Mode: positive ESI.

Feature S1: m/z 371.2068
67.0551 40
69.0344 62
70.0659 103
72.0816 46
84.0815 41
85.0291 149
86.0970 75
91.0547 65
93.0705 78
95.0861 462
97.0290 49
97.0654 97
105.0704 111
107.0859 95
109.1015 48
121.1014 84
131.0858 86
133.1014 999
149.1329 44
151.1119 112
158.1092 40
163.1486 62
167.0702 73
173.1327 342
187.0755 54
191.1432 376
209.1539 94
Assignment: Formula only (level 4): ion C19H31O7+; adduct uncertain. CE 27.5.

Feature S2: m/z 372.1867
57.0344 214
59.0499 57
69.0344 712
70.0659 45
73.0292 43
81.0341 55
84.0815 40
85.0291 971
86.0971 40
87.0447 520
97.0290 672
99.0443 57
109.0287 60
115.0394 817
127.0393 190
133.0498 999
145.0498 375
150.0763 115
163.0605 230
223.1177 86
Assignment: Likely formula C14H26O10 ([M+NH4]+, ion C14H30NO10+). Class: Organooxygen compounds. CE 27.5.
Chance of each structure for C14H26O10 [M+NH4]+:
CCCOC1OC(COC2OCC(O)C(O)C2O)C(O)C(O)C1O, p=25%
CC(C)OC1OC(COC2OCC(O)C(O)C2O)C(O)C(O)C1O, p=4%
other, p=71%

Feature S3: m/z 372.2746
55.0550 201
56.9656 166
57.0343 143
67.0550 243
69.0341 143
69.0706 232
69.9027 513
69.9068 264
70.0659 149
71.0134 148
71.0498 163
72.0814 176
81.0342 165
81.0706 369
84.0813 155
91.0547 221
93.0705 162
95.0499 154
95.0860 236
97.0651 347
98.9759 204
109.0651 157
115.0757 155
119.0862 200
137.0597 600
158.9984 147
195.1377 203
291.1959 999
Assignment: Composition C20H38NO5+; not identified further. CE 27.5.
Chance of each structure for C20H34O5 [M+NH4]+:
alprostadil, CCCCCC(O)C=CC1C(O)CC(=O)C1CCCCCCC(=O)O, p=16%
other, p=84%

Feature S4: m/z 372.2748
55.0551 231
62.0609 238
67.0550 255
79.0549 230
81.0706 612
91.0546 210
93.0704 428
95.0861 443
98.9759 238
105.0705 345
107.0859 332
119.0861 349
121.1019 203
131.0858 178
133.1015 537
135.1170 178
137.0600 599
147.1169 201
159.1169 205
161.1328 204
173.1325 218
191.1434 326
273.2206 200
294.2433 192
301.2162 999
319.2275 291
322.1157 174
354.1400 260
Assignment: Composition C20H38NO5+; not identified further. CE 27.5.

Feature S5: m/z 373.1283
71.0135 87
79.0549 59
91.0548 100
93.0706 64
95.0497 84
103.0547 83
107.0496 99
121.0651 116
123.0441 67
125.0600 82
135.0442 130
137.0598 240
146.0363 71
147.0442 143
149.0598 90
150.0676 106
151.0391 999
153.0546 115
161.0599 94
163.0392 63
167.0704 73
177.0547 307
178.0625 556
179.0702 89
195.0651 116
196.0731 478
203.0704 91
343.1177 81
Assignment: Assigned ions: 177.0547 C10H9O3+, 151.0391 C8H7O3+. Likely formula C20H20O7 ([M+H]+, ion C20H21O7+). CE 27.5.
Chance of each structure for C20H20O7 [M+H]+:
COc1cc(C(=O)C(CO)Oc2ccc(C=CC=O)cc2OC)ccc1O (in silico), p=18%
other, p=82%

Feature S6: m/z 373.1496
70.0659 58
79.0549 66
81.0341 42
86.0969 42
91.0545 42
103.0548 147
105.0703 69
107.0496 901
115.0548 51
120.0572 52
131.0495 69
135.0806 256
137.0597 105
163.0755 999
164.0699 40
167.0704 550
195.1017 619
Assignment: Likely formula C17H24O9 ([M+H]+, ion C17H25O9+). CE 27.5.

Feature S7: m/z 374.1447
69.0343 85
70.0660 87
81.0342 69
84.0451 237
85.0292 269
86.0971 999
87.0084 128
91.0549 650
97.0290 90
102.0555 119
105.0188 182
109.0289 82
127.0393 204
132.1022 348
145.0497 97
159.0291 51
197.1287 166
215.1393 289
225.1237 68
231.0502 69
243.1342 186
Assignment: Composition C16H24NO9+; not identified further. Class: Organooxygen compounds. CE 27.5.

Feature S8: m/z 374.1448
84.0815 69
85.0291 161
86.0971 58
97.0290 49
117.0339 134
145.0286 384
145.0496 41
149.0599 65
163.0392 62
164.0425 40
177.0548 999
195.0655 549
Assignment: Main product ions: 195.0655 C10H11O4+, 177.0548 C10H9O3+, 145.0286 C9H5O2+. Composition C16H24NO9+; not identified further. Class: Organooxygen compounds. CE 27.5.

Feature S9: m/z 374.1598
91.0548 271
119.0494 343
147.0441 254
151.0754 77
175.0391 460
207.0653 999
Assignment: Fragment formulas: 207.0653 C11H11O4+, 175.0391 C10H7O3+, 147.0441 C9H7O2+, 119.0494 C8H7O+. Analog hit: n-feruloyl-3-methoxytyramine | COc1cc(C=CC(O)=NCCc2ccc(O)c(OC)c2)ccc1O | [M+H]+ | delta +30.0106 | +CH2O. 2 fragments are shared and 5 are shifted. Ion C20H24NO6+, neutral C20H23NO6. The formula is firmer than the structure. CE 27.5.

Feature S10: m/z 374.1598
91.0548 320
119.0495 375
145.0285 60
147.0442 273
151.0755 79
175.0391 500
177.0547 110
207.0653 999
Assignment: Peaks explained: 207.0653 C11H11O4+, 175.0391 C10H7O3+, 119.0495 C8H7O+, 91.0548 C7H7+. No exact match. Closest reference: N-trans-Sinapoyltyramine, COc1cc(C=CC(=O)NCCc2ccc(O)cc2)cc(OC)c1O ([M+H]+ 344.1492), shifted by +30.0106 (+CH2O). (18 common, 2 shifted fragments) Ion C20H24NO6+, neutral C20H23NO6. The link is tentative. CE 27.5.

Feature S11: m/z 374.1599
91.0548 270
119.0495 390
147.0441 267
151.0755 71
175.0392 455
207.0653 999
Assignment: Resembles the [M+H]+ spectrum of N-trans-Sinapoyltyramine (COc1cc(C=CC(=O)NCCc2ccc(O)cc2)cc(OC)c1O, m/z 344.1492); the precursor differs by +CH2O. 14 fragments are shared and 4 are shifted. So [M+H]+ of C20H23NO6. The scaffold is a hypothesis. CE 27.5.

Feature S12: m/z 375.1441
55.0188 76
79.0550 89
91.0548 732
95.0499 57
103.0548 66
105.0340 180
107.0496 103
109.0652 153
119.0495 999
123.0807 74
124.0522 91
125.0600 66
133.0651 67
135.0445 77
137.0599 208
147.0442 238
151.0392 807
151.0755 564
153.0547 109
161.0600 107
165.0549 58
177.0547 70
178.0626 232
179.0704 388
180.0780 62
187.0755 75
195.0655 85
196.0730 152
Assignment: Likely formula C20H22O7 ([M+H]+, ion C20H23O7+). CE 27.5.

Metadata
Study organism: Bassia scoparia
Instrument: Q Exactive
Study: Reference metabolome of Bassia scoparia, several tissues, redundant spectra removed
